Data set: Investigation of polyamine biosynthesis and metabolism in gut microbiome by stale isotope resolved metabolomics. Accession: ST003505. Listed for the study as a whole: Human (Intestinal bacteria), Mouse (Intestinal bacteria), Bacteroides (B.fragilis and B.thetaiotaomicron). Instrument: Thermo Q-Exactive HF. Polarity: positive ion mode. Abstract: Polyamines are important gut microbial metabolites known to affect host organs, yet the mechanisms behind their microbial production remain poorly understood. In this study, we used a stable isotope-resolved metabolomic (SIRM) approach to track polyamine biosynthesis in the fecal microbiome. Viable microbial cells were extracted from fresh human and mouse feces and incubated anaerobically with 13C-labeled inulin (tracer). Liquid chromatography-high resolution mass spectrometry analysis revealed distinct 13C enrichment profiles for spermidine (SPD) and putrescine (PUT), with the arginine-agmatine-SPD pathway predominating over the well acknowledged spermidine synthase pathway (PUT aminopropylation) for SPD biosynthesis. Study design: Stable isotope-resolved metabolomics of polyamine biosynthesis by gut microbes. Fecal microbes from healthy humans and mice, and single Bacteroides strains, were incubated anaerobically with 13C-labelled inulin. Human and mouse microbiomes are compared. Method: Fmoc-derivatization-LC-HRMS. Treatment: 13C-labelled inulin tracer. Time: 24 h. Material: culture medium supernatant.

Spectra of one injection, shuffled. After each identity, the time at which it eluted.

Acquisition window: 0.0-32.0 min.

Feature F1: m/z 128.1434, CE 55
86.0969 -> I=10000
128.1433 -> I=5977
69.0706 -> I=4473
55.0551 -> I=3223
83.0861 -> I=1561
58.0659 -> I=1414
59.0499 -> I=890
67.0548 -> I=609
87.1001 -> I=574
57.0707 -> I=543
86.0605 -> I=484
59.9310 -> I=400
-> Likely formula C8H17N ([M+H]+, ion C8H18N+). tR 704 s.
Peak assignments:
  128.1433 C8H18N+ (precursor)
  86.0969 C5H12N+ (loss of C3H6)
  83.0861 C6H11+ (loss of C2H7N)
  69.0706 C5H9+ (loss of C3H9N)
  67.0548 C5H7+ (loss of C3H11N)
  58.0659 C3H8N+ (loss of C5H10)
  57.0707 C4H9+ (loss of C4H9N)
  55.0551 C4H7+ (loss of C4H11N)

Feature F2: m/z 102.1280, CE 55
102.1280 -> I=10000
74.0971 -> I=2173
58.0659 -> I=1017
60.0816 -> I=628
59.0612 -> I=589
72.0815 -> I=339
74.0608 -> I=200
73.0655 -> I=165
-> Ion formula C6H16N+; adduct and structure open. Likely class: Organonitrogen compounds. May be an in-source fragment. tR 862 s.
Peak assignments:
  102.1280 C6H16N+ (precursor)
  74.0971 C4H12N+ (loss of C2H4)
  72.0815 C4H10N+ (loss of C2H6)
  60.0816 C3H10N+ (loss of C3H6)
  58.0659 C3H8N+ (loss of C3H8)

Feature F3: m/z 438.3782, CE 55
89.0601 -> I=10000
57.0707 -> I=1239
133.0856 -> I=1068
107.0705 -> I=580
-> Likely formula C23H48O6 ([M+NH4]+, ion C23H52NO6+). Likely class: Organooxygen compounds. tR 767 s.
Peak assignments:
  107.0705 C4H11O3+
  57.0707 C4H9+
Structure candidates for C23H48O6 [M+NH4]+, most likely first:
  2-[2-[2-[2-(2-tridecoxyethoxy)ethoxy]ethoxy]ethoxy]ethanol, CCCCCCCCCCCCCOCCOCCOCCOCCOCCO (0.28)
  none of these (0.72)

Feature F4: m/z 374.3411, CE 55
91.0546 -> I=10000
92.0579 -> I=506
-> Ion formula C25H44NO+; adduct and structure open. Likely class: Fatty Acyls. tR 904 s.
Peak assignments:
  91.0546 C7H7+

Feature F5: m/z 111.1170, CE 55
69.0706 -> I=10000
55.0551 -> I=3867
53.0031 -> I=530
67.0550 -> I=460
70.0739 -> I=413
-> Ion formula C8H15+; adduct and structure open. May be an in-source fragment. tR 560 s.
Peak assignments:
  69.0706 C5H9+ (loss of C3H6)
  67.0550 C5H7+ (loss of C3H8)
  55.0551 C4H7+ (loss of C4H8)

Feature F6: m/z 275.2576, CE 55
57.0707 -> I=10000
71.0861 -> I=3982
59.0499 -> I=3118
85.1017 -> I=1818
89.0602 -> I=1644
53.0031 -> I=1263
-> Likely formula C16H34O3 ([M+H]+, ion C16H35O3+). Likely class: Organooxygen compounds. tR 739 s.
Peak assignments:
  85.1017 C6H13+ (loss of C10H22O3)
  71.0861 C5H11+
  59.0499 C3H7O+
  57.0707 C4H9+
Structure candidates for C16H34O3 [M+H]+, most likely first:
  2-(2-dodecoxyethoxy)ethanol, CCCCCCCCCCCCOCCOCCO (0.43)
  1-(2-methoxyethoxymethoxy)dodecane, CCCCCCCCCCCCOCOCCOC (0.05)
  CCCCCCCCCCCCOCOCC(C)O (in silico) (0.04)
  CCCCCCCCCCCCOCOCCCO (in silico) (0.04)
  none of these (0.44)

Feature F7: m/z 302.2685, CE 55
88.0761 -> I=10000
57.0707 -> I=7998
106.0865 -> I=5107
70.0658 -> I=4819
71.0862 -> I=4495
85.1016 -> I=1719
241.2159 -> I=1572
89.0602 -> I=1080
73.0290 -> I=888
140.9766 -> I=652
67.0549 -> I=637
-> Likely formula C17H35NO3 ([M+H]+, ion C17H36NO3+). Likely class: Fatty Acyls. tR 566 s.
Peak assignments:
  241.2159 C15H29O2+ (loss of C2H7NO)
  106.0865 C4H12NO2+ (loss of C13H24O)
  88.0761 C4H10NO+
  85.1016 C6H13+
  73.0290 C3H5O2+
  71.0862 C5H11+
  70.0658 C4H8N+
  67.0549 C5H7+
  57.0707 C4H9+
Structure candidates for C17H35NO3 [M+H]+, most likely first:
  N,N-bis(2-hydroxyethyl)tridecanamide, CCCCCCCCCCCCC(=O)N(CCO)CCO (0.16)
  none of these (0.84)

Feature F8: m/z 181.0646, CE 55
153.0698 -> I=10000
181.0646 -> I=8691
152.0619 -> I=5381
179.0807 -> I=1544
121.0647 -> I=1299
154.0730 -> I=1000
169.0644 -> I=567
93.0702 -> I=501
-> Ion formula C13H9O+; adduct and structure open. tR 544 s.
Peak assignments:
  181.0646 C13H9O+ (precursor)
  153.0698 C12H9+ (loss of CO)
  152.0619 C12H8+•

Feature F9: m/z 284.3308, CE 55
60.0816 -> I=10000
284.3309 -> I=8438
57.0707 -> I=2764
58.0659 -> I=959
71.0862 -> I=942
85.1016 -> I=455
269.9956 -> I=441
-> Likely formula C19H42N ([M]+, ion C19H42N+). Likely class: Organonitrogen compounds. tR 539 s.
Peak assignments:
  284.3309 C19H42N+ (precursor)
  85.1016 C6H13+ (loss of C13H29N)
  71.0862 C5H11+
  60.0816 C3H10N+
  58.0659 C3H8N+
  57.0707 C4H9+

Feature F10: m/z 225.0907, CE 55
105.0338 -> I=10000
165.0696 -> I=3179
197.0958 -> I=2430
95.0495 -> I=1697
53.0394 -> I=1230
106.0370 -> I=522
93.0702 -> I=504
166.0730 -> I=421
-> Ion formula C15H13O2+; adduct and structure open. tR 559 s.
Peak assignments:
  197.0958 C14H13O+ (loss of CO)
  165.0696 C13H9+ (loss of C2H4O2)
  105.0338 C7H5O+ (loss of C8H8O)
  95.0495 C6H7O+ (loss of C9H6O)
  93.0702 C7H9+ (loss of C8H4O2)
  53.0394 C4H5+ (loss of C11H8O2)
Structure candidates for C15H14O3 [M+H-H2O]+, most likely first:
  methyl 2-hydroxy-2,2-diphenylacetate, COC(=O)C(O)(c1ccccc1)c1ccccc1 (0.12)
  2-hydroxy-2-methoxy-1,2-diphenylethanone, COC(O)(C(=O)c1ccccc1)c1ccccc1 (in silico) (0.06)
  none of these (0.82)

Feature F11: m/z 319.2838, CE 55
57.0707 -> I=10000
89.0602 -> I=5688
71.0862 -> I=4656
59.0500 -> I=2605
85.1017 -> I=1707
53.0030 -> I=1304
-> Triethylene Glycol Monododecyl Ether, C18H38O4, [M+H]+, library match (level 2). SMILES CCCCCCCCCCCCOCCOCCOCCO The spectrum does not place double bonds or branches. tR 736 s.
Peak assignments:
  85.1017 C6H13+
  71.0862 C5H11+
  59.0500 C3H7O+
  57.0707 C4H9+

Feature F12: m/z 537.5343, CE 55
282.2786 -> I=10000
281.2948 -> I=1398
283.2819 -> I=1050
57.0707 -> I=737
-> Ion formula C34H69N2O2+; adduct and structure open. Likely class: Fatty Acyls. tR 916 s.
Peak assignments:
  282.2786 C18H36NO+
  281.2948 C18H37N2+
  57.0707 C4H9+

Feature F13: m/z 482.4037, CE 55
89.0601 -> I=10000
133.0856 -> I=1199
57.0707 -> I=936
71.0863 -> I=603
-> Likely formula C25H52O7 ([M+NH4]+, ion C25H56NO7+). Likely class: Organooxygen compounds. tR 763 s.
Peak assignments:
  71.0863 C5H11+
  57.0707 C4H9+
Structure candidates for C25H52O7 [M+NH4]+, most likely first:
  CCCCCCCCCCCCCOCCOCCOCCOCCOCCOCCO (0.51)
  CC(C)CCCCCCCCCCOCCOCCOCCOCCOCCOCCO (0.04)
  none of these (0.45)

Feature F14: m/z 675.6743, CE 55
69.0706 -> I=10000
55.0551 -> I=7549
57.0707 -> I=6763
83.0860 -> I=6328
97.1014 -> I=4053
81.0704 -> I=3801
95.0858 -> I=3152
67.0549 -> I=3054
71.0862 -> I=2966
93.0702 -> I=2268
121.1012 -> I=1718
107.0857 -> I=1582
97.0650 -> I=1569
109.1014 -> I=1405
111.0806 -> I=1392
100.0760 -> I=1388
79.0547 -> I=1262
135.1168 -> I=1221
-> Ion formula C44H87N2O2+; adduct and structure open. tR 846 s.
Peak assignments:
  135.1168 C10H15+
  121.1012 C9H13+
  111.0806 C7H11O+
  109.1014 C8H13+
  107.0857 C8H11+
  100.0760 C5H10NO+
  97.1014 C7H13+
  97.0650 C6H9O+
  95.0858 C7H11+
  93.0702 C7H9+
  83.0860 C6H11+
  81.0704 C6H9+
  79.0547 C6H7+
  71.0862 C5H11+
  69.0706 C5H9+
  67.0549 C5H7+
  57.0707 C4H9+
  55.0551 C4H7+

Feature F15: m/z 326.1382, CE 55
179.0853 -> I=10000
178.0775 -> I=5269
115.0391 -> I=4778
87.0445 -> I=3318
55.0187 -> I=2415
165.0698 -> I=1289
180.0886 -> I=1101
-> Ion formula C19H20NO4+; adduct and structure open. tR 521 s.
Peak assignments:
  179.0853 C14H11+ (loss of C5H9NO4)
  178.0775 C14H10+•
  165.0698 C13H9+ (loss of C6H11NO4)
  115.0391 C5H7O3+
  87.0445 C4H7O2+
  55.0187 C3H3O+

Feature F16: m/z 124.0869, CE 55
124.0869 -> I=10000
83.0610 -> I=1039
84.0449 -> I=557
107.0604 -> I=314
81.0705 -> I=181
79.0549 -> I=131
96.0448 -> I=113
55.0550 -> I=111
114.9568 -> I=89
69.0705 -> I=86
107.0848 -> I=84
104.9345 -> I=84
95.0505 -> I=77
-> Ion formula C6H10N3+; adduct and structure open. tR 852 s.
Peak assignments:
  124.0869 C6H10N3+ (precursor)
  107.0604 C6H7N2+ (loss of NH3)
  83.0610 C4H7N2+ (loss of C2H3N)
  69.0705 C5H9+ (loss of CHN3)
  55.0550 C4H7+ (loss of C2H3N3)

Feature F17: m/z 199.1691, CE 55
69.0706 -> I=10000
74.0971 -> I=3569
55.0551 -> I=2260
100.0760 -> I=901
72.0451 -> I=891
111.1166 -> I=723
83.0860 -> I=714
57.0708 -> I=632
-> Ion formula C12H23O2+; adduct and structure open. tR 561 s.
Peak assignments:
  111.1166 C8H15+ (loss of C4H8O2)
  83.0860 C6H11+ (loss of C6H12O2)
  69.0706 C5H9+ (loss of C7H14O2)
  57.0708 C4H9+ (loss of C8H14O2)
  55.0551 C4H7+ (loss of C8H16O2)

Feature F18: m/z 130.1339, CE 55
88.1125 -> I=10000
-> Ion formula C6H16N3+; adduct and structure open. Likely class: Organonitrogen compounds. tR 886 s.
Peak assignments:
  88.1125 C5H14N+ (loss of CH2N2)
